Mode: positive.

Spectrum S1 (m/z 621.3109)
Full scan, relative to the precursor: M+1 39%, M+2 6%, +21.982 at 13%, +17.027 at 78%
57.071	0.51 [C4H9+]
147.116	0.32 [C11H15+]
223.051	1.00
241.062	0.18 [C11H14O4P+]
271.205	0.25
279.113	0.32 [C8H25O6P2+]
335.176	0.31 [C12H33O6P2+]
509.183	0.79
565.244	0.27
621.310	0.50 [precursor]
Result: Likely formula C33H50O7P2 ([M+H]+, ion C33H51O7P2+). (p = 0.94). Elutes at 3.2 min. Energy setting: 40.
Possible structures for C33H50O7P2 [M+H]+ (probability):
  CC(C)(C)c1ccc(OP2OCC3(CO2)COP(=O)(Oc2ccc(C(C)(C)C)cc2C(C)(C)C)OC3)c(C(C)(C)C)c1: 30%
  other: 70%

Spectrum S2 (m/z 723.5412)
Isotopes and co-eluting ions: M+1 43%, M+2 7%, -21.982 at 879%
71.074	0.13
86.097	1.00 [C5H12N+]
146.982	0.36 [C2H5NaO4P+]
222.186	0.12 [C14H24NO+]
500.971	0.12
540.473	0.75
655.557	0.11
664.467	0.94 [C36H68NNaO6P+ (loss of C3H9N)]
680.489	0.12
723.542	0.57 [precursor]
Result: [M+Na]+ of SM 34:2;O2, C39H77N2O6P. (p = 0.95). Elutes at 5.0 min. Energy setting: 40.

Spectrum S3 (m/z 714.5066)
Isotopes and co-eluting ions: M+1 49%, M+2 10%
55.055	0.10 [C4H7+]
67.055	0.34 [C5H7+]
69.070	0.17 [C5H9+]
79.055	0.14 [C6H7+]
81.070	0.31 [C6H9+]
93.070	0.15 [C7H9+]
95.086	0.26 [C7H11+]
107.086	0.09 [C8H11+]
184.074	0.09 [C5H15NO4P+]
573.487	1.00 [C37H65O4+ (loss of C2H8NO4P)]
Result: Ion formula C39H73NO8P+; adduct and structure open. Likely class: Glycerophospholipids. (p = 1.00). Elutes at 6.0 min. Energy setting: 40.

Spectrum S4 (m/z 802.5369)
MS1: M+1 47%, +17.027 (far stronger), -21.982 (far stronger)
67.055	0.22 [C5H7+]
71.074	0.22
86.097	1.00 [C5H12N+]
91.054	0.24 [C7H7+]
125.000	0.23
146.981	0.51 [C2H5NaO4P+]
184.073	0.99
619.469	0.77
743.462	0.43 [C41H69NaO8P+ (loss of C3H9N)]
802.531	0.39 [precursor]
Result: Ion formula C44H78NNaO8P+; adduct and structure open. (p = 0.97). Elutes at 5.7 min. Energy setting: 40.

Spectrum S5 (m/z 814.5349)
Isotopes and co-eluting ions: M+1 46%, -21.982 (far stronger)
67.055	0.15 [C5H7+]
71.074	0.20
86.097	0.91 [C5H12N+]
91.055	0.19 [C7H7+]
125.000	0.23
146.982	0.44 [C2H5NaO4P+]
184.073	1.00
631.469	0.83
755.462	0.47 [C42H69NaO8P+ (loss of C3H9N)]
814.534	0.31 [precursor]
Result: Ion formula C45H78NNaO8P+; adduct and structure open. (p = 0.94). Elutes at 5.6 min. Energy setting: 40.

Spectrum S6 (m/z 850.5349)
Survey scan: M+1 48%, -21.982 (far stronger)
71.074	0.10
79.055	0.10 [C6H7+]
86.097	0.62 [C5H12N+]
91.055	0.07 [C7H7+]
125.000	0.22
146.981	0.22 [C2H5NaO4P+]
184.073	1.00
667.469	0.41
791.460	0.20 [C45H69NaO8P+ (loss of C3H9N)]
850.532	0.12 [precursor]
Result: Ion formula C48H78NNaO8P+; adduct and structure open. Likely class: Glycerophospholipids. (p = 0.97). Elutes at 4.4 min. Energy setting: 40.

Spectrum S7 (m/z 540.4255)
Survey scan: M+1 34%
57.071	0.12 [C4H9+]
67.055	0.07 [C5H7+]
81.070	0.38 [C6H9+]
84.081	0.21 [C5H10N+]
95.086	0.09 [C7H11+]
102.092	0.67 [C5H12NO+]
123.117	0.36 [C9H15+]
283.262	0.77 [C18H35O2+]
340.320	0.94 [C21H42NO2+]
540.425	1.00 [precursor]
Result: Likely formula C31H57NO6 ([M+H]+, ion C31H58NO6+). (p = 0.95). Elutes at 3.6 min. Energy setting: 40.
Possible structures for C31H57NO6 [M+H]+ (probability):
  CCCCCCCCCCCCCCCC(=O)OCCN1C(C)(C)CC(OC(=O)CCC(=O)O)CC1(C)C (in silico): 23%
  other: 77%

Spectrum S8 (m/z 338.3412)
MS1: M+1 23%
55.055	0.38 [C4H7+]
57.071	0.40 [C4H9+]
69.071	0.52 [C5H9+]
81.070	0.25 [C6H9+]
83.086	0.38 [C6H11+]
95.086	0.19 [C7H11+]
97.101	0.19 [C7H13+]
303.304	0.21 [C22H39+ (loss of H2O + NH3)]
321.314	0.32 [C22H41O+ (loss of NH3)]
338.341	1.00 [precursor]
Result: Likely formula C22H43NO ([M+H]+, ion C22H44NO+). (p = 0.97). Elutes at 3.7 min. Energy setting: 40.

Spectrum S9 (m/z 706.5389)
60.082	0.07 [C3H10N+]
71.074	0.03
86.097	0.32 [C5H12N+]
87.100	0.06
98.984	0.04 [H4O4P+]
125.000	0.24 [C2H6O4P+]
127.004	0.03
184.073	1.00 [C5H15NO4P+]
185.077	0.22
186.077	0.19
Result: Likely formula C38H76NO8P ([M+H]+, ion C38H77NO8P+). (p = 0.96). Elutes at 6.3 min. Energy setting: 40.

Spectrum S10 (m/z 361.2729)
58.066	0.37
67.055	0.14 [C5H7+]
79.055	0.14 [C6H7+]
91.055	0.90 [C7H7+]
92.058	0.25
105.070	0.12 [C8H9+]
119.086	1.00 [C9H11+]
120.089	0.45
269.304	0.17
361.273	0.24 [precursor]
Result: Ion formula C23H37O3+; adduct and structure open. (p = 1.00). Elutes at 6.8 min. Energy setting: 40.

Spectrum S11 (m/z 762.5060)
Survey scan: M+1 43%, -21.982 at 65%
55.055	0.13 [C4H7+]
67.055	0.16 [C5H7+]
69.070	0.14 [C5H9+]
79.055	0.23 [C6H7+]
86.097	0.30 [C5H12N+]
91.054	0.17 [C7H7+]
93.070	0.14 [C7H9+]
125.000	0.18
184.073	0.78
621.488	1.00
Result: Ion formula C41H74NNaO8P+; adduct and structure open. Another ion of the same compound would help confirm this. (p = 0.96). Elutes at 6.2 min. Energy setting: 40.

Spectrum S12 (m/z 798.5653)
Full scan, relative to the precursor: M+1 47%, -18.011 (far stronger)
60.082	0.05 [C3H10N+]
71.074	0.03
86.097	0.30 [C5H12N+]
98.985	0.04 [H4O4P+]
104.107	0.02
125.000	0.20 [C2H6O4P+]
184.073	1.00 [C5H15NO4P+]
486.736	0.01
743.844	0.02
798.560	0.02 [precursor]
Result: [M+H]+ of PC 36:4;O, C44H80NO9P. (p = 0.95). Elutes at 5.7 min. Energy setting: 40.

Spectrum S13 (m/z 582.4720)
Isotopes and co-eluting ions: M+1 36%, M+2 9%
57.071	0.13 [C4H9+]
67.055	0.08 [C5H7+]
81.070	0.33 [C6H9+]
84.081	0.21 [C5H10N+]
102.092	0.73 [C5H12NO+]
115.039	0.12 [C5H7O3+]
123.117	0.33 [C9H15+]
311.293	0.73 [C20H39O2+]
368.352	1.00 [C23H46NO2+]
582.472	0.76 [precursor]
Result: Ion formula C34H64NO6+; adduct and structure open. (p = 0.93). Elutes at 5.9 min. Energy setting: 40.

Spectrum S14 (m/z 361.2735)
58.066	0.50
67.055	0.11 [C5H7+]
79.055	0.11 [C6H7+]
91.055	0.95 [C7H7+]
92.058	0.31
119.086	1.00 [C9H11+]
120.089	0.51
241.271	0.09
269.303	0.17
361.273	0.11 [precursor]
Result: Ion formula C23H37O3+; adduct and structure open. (p = 1.00). Elutes at 3.7 min. Energy setting: 40.

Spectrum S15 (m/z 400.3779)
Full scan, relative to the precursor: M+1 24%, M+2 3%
57.070	0.12 [C4H9+]
69.070	0.03
71.086	0.05 [C5H11+]
81.071	0.03
83.086	0.03
85.029	0.05 [C4H5O2+]
85.102	0.03
95.085	0.03
311.294	1.00 [C20H39O2+ (loss of C4H11NO)]
400.378	0.60 [precursor]
Result: Likely formula C24H50NO3 ([M]+, ion C24H50NO3+). (p = 0.82). Elutes at 1.9 min. Energy setting: 40.
Possible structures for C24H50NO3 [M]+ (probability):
  2-hydroxyethyl-dimethyl-(2-octadecanoyloxyethyl)azanium, CCCCCCCCCCCCCCCCCC(=O)OCC[N+](C)(C)CCO: 49%
  other: 51%

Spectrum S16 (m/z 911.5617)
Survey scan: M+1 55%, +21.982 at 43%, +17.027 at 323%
67.055	0.16 [C5H7+]
71.086	0.08 [C5H11+]
79.055	0.13 [C6H7+]
81.071	0.15 [C6H9+]
91.055	0.26 [C7H7+]
93.070	0.12 [C7H9+]
95.086	0.14 [C7H11+]
105.070	0.12 [C8H9+]
341.305	0.19 [C21H41O3+]
651.534	1.00
Result: [M+H]+ of PI 40:6, C49H83O13P. (p = 0.97). Elutes at 6.2 min. Energy setting: 40.

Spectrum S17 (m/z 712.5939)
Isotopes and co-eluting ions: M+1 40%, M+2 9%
57.071	0.43 [C4H9+]
71.086	0.41 [C5H11+]
85.102	0.45 [C6H13+]
89.060	1.00
133.086	0.37
177.112	0.17
221.137	0.14
325.186	0.13 [C14H29O8+]
459.760	0.14
712.592	0.22 [precursor]
Result: Likely formula C38H78O10 ([M+NH4]+, ion C38H82NO10+). (p = 0.97). Elutes at 3.5 min. Energy setting: 40.
Possible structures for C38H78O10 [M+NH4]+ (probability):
  CCCCCCCCCCCCCCCCCCCCOCCOCCOCCOCCOCCOCCOCCOCCOCCO (in silico): 14%
  CCCCCCCCCCCCCCCCCCOCCOCCOCCOCCOCCOCCOCCOCCOCCOCC: 5%
  CCCCCCCCCCCCCCCCCCOCC(C)OCC(C)OCCOCCOCCOCCOCCOCCOCCO (in silico): 3%
  other: 78%

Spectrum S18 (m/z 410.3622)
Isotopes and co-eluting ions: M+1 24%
55.055	0.03
57.071	0.02
62.061	0.03
72.045	1.00 [C3H6NO+]
83.086	0.02
88.112	0.02
90.055	0.05 [C3H8NO2+]
95.086	0.01
154.122	0.30 [C9H16NO+]
172.133	0.04
Result: Likely formula C25H47NO3 ([M+H]+, ion C25H48NO3+). (p = 0.72). Elutes at 3.5 min. Energy setting: 40.

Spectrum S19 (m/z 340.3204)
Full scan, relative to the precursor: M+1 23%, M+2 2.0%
57.071	0.11 [C4H9+]
58.066	0.04 [C3H8N+]
67.055	0.03
71.086	0.05 [C5H11+]
81.071	0.02
84.081	0.25 [C5H10N+]
95.086	0.04 [C7H11+]
102.092	0.63 [C5H12NO+]
283.263	0.56 [C18H35O2+ (loss of C3H7N)]
340.320	1.00 [precursor]
Result: Ion formula C21H42NO2+; adduct and structure open. (p = 0.97). Elutes at 4.4 min. Energy setting: 40.

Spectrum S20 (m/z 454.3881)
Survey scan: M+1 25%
57.034	0.02
60.082	0.11 [C3H10N+]
69.071	0.02
72.045	0.02
81.070	0.02
85.029	1.00 [C4H5O2+]
88.113	0.02
144.102	0.03
395.313	0.03
454.387	0.65 [precursor]
Result: Ion formula C27H52NO4+; adduct and structure open. Likely class: Fatty Acyls. (p = 1.00). Elutes at 1.9 min. Energy setting: 40.

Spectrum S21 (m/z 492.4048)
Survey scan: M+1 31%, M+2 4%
57.071	0.05 [C4H9+]
60.082	0.03
63.997	0.02
85.102	0.23 [C6H13+]
87.045	0.02
88.113	0.09
102.128	1.00
306.987	0.02
319.001	0.02
397.771	0.02
Result: Tentative composition C30H54NO4+. (p = 0.81). Elutes at 3.0 min. Energy setting: 40.

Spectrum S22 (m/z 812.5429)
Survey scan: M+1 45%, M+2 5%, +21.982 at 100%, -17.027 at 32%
60.082	0.08 [C3H10N+]
67.055	0.13 [C5H7+]
79.055	0.12 [C6H7+]
86.097	0.33 [C5H12N+]
91.055	0.17 [C7H7+]
93.070	0.09 [C7H9+]
125.000	0.19 [C2H6O4P+]
184.073	1.00 [C5H15NO4P+]
623.501	0.45 [C34H72O7P+ (loss of C10H7NO3)]
671.501	0.11 [C38H72O7P+ (loss of C6H7NO3)]
Result: Ion formula C44H79NO10P+; adduct and structure open. (p = 0.94). Elutes at 5.2 min. Energy setting: 40.

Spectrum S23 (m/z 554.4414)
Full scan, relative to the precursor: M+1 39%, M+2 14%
57.071	0.16 [C4H9+]
67.055	0.09 [C5H7+]
81.070	0.44 [C6H9+]
84.081	0.28 [C5H10N+]
102.092	0.75 [C5H12NO+]
123.117	0.34 [C9H15+]
216.122	0.12 [C10H18NO4+]
283.262	0.70 [C18H35O2+]
340.320	1.00 [C21H42NO2+]
554.440	0.87 [precursor]
Result: Ion formula C32H60NO6+; adduct and structure open. Likely class: Fatty Acyls. (p = 0.96). Elutes at 4.4 min. Energy setting: 40.

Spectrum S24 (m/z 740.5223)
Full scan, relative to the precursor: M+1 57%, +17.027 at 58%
55.055	0.10 [C4H7+]
67.055	0.46 [C5H7+]
79.055	0.14 [C6H7+]
81.070	0.46 [C6H9+]
91.055	0.09 [C7H7+]
93.070	0.14 [C7H9+]
95.086	0.31 [C7H11+]
109.101	0.10 [C8H13+]
184.073	0.24 [C5H15NO4P+]
599.503	1.00 [C39H67O4+ (loss of C2H8NO4P)]
Result: Ion formula C41H75NO8P+; adduct and structure open. Likely class: Glycerophospholipids. (p = 1.00). Elutes at 6.3 min. Energy setting: 40.

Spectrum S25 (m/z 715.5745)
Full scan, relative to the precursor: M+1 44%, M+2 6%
54.007	0.01
60.082	0.05 [C3H10N+]
71.073	0.02
86.097	0.31 [C5H12N+]
91.087	0.01
98.985	0.03
104.107	0.02
125.000	0.23 [C2H6O4P+]
184.073	1.00 [C5H15NO4P+]
385.149	0.01
Result: Fragments are those of a sphingomyelin. Mass fits SM 35:2;O2, C40H79N2O6P, as [M+H]+. Elutes at 5.7 min. Energy setting: 40.

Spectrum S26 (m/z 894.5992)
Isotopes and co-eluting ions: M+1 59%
71.074	0.05
86.097	0.28 [C5H12N+]
98.984	0.04 [H4O4P+]
104.107	0.02
125.000	0.20 [C2H6O4P+]
184.073	1.00 [C5H15NO4P+]
894.586	0.02
Result: Level 4: C53H85NO8P+. Elutes at 4.7 min. Energy setting: 40.

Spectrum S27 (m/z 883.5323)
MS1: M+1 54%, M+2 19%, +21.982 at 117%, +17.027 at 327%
67.055	0.24 [C5H7+]
79.055	0.14 [C6H7+]
81.070	0.24 [C6H9+]
91.055	0.27 [C7H7+]
93.070	0.11 [C7H9+]
95.086	0.17 [C7H11+]
105.070	0.11 [C8H9+]
131.086	0.10 [C10H11+]
313.273	0.15 [C19H37O3+]
623.503	1.00
Result: [M+H]+ of PI 38:6, C47H79O13P. (p = 0.96). Elutes at 4.8 min. Energy setting: 40.

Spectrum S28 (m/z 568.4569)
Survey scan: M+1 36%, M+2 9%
57.071	0.13 [C4H9+]
71.086	0.08 [C5H11+]
81.070	0.46 [C6H9+]
84.081	0.29 [C5H10N+]
95.086	0.09 [C7H11+]
102.092	0.82 [C5H12NO+]
123.117	0.33 [C9H15+]
311.294	0.79 [C20H39O2+]
368.351	0.95 [C23H46NO2+]
568.456	1.00 [precursor]
Result: Likely formula C33H61NO6 ([M+H]+, ion C33H62NO6+). (p = 0.96). Elutes at 4.8 min. Energy setting: 40.
Possible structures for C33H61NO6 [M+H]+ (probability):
  CCCCCCCCCCCCCCCCCC(=O)OCCN1C(C)(C)CC(OC(=O)CCC(=O)O)CC1(C)C (in silico): 22%
  other: 78%

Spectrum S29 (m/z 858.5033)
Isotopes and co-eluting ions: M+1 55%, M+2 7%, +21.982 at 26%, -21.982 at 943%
86.097	0.38 [C5H12N+]
91.055	0.30 [C7H7+]
120.966	0.42
125.000	0.21
164.008	0.40 [C2H8NNaO4P+]
184.073	1.00
185.077	0.29
186.078	0.22
717.486	0.97
815.455	0.30 [C46H67NNaO8P+•]
Result: Ion formula C49H74NNaO8P+; adduct and structure open. Another ion of the same compound would help confirm this. (p = 0.96). Elutes at 5.0 min. Energy setting: 40.

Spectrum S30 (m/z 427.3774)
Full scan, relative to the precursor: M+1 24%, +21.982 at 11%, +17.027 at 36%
57.071	0.32 [C4H9+]
69.071	0.19 [C5H9+]
71.086	0.32 [C5H11+]
81.070	0.22 [C6H9+]
93.070	0.19 [C7H9+]
97.102	0.12 [C7H13+]
121.101	0.32 [C9H13+]
139.111	0.32 [C9H15O+]
185.116	0.57
203.127	1.00 [C10H19O4+]
Result: Likely formula C26H50O4 ([M+H]+, ion C26H51O4+). (p = 0.97). Elutes at 4.7 min. Energy setting: 40.
Possible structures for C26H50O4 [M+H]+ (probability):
  bis (2ethylhexyl) sebacate, CCCCC(CC)COC(=O)CCCCCCCCC(=O)OCC(CC)CCCC: 11%
  Dioctyl sebacate, CCCCCCCCOC(=O)CCCCCCCCC(=O)OCCCCCCCC: 8%
  other: 81%

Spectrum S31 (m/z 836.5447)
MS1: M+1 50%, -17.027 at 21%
67.055	0.37 [C5H7+]
79.055	0.27 [C6H7+]
81.070	0.28 [C6H9+]
91.055	0.25 [C7H7+]
93.070	0.19 [C7H9+]
95.086	0.23 [C7H11+]
105.070	0.12 [C8H9+]
184.073	0.20 [C5H15NO4P+]
337.273	1.00 [C21H37O3+]
385.273	0.67
Result: Likely formula C46H78NO10P ([M+H]+, ion C46H79NO10P+). (p = 0.92). Elutes at 3.8 min. Energy setting: 40.

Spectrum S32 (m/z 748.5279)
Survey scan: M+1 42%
67.055	0.42 [C5H7+]
79.055	0.36 [C6H7+]
81.070	0.32 [C6H9+]
91.055	0.38 [C7H7+]
93.070	0.27 [C7H9+]
95.086	0.25 [C7H11+]
105.070	0.22 [C8H9+]
119.086	0.18 [C9H11+]
361.273	1.00 [C23H37O3+]
388.260	0.37 [C20H39NO4P+]
Result: Ion formula C43H75NO7P+; adduct and structure open. Likely class: Glycerophospholipids. (p = 0.99). Elutes at 6.8 min. Energy setting: 40.

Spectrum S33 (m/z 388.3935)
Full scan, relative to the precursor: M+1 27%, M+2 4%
58.066	0.35 [C3H8N+]
59.061	0.02
65.039	0.03 [C5H5+]
88.112	0.04
89.060	0.06
91.055	0.90 [C7H7+]
119.086	0.09
133.086	0.02
296.330	0.25 [C20H42N+ (loss of C7H8)]
388.393	1.00 [precursor]
Result: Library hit: N-Benzyldimethylstearyl ammonium; C27H50N; [M]+; c1ccccc1C[N+](C)(C)CCCCCCCCCCCCCCCCCC. Branching and double-bond position are not determined by this spectrum. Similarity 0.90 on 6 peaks. Elutes at 2.0 min. Energy setting: 40.

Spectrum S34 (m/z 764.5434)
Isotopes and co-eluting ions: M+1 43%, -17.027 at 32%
57.071	0.15 [C4H9+]
67.055	0.26 [C5H7+]
71.086	0.09 [C5H11+]
81.070	0.28 [C6H9+]
86.097	0.30
95.086	0.21 [C7H11+]
125.000	0.22 [C2H6O4P+]
184.073	1.00 [C5H15NO4P+]
575.503	0.77 [C37H67O4+ (loss of C3H12NO6P)]
623.498	0.11
Result: Tentative composition C40H79NO10P+. Likely class: Glycerophospholipids. (p = 0.80). Elutes at 5.8 min. Energy setting: 40.

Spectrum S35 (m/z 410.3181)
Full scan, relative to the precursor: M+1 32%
69.071	0.14 [C5H9+]
81.070	0.41 [C6H9+]
95.086	0.28 [C7H11+]
107.086	0.18 [C8H11+]
109.101	0.13 [C8H13+]
150.068	0.29 [C9H10O2+•]
151.075	1.00 [C9H11O2+]
189.091	0.41 [C12H13O2+]
191.106	0.32 [C12H15O2+]
410.317	0.63 [precursor]
Result: Formula only (level 4): ion C28H42O2+; adduct uncertain. Elutes at 3.7 min. Energy setting: 40.

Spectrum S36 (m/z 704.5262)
60.082	0.06 [C3H10N+]
71.074	0.03
86.097	0.28 [C5H12N+]
87.100	0.04
91.055	0.03
98.985	0.04 [H4O4P+]
104.107	0.02
125.000	0.22 [C2H6O4P+]
184.073	1.00 [C5H15NO4P+]
185.077	0.14
Result: Likely formula C38H74NO8P ([M+H]+, ion C38H75NO8P+). Likely class: Glycerophospholipids. (p = 0.98). Elutes at 6.7 min. Energy setting: 40.

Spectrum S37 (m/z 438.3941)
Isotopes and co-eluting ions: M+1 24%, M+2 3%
55.055	0.05 [C4H7+]
62.061	0.03
72.045	1.00 [C3H6NO+]
83.086	0.03
88.113	0.03
89.060	0.05
90.056	0.04
133.086	0.02
154.122	0.31 [C9H16NO+]
239.149	0.06
Result: Tentative composition C27H52NO3+. (p = 0.60). Elutes at 4.6 min. Energy setting: 40.

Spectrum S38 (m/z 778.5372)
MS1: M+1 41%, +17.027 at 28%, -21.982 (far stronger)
67.055	0.11 [C5H7+]
81.070	0.11 [C6H9+]
86.097	0.50 [C5H12N+]
125.000	0.23
146.982	0.28 [C2H5NaO4P+]
184.073	1.00
575.502	0.07
595.470	0.17
719.461	0.11 [C39H69NaO8P+ (loss of C3H9N)]
778.533	0.14 [precursor]
Result: Ion formula C42H78NNaO8P+; adduct and structure open. (p = 0.97). Elutes at 5.8 min. Energy setting: 40.

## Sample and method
Organism: Mus musculus
Acquired on: Thermo Q Exactive Plus Orbitrap
Study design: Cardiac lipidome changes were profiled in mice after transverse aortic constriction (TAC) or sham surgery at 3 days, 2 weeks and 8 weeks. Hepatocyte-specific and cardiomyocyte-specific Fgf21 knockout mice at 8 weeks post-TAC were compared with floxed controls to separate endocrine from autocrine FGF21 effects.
Material: heart
Genotype: Fgf21 floxed control (wild type)
Method: positive ion mode, reversed phase C18
Time: 3 days post-surgery
Treatment: sham surgery (control)
Project: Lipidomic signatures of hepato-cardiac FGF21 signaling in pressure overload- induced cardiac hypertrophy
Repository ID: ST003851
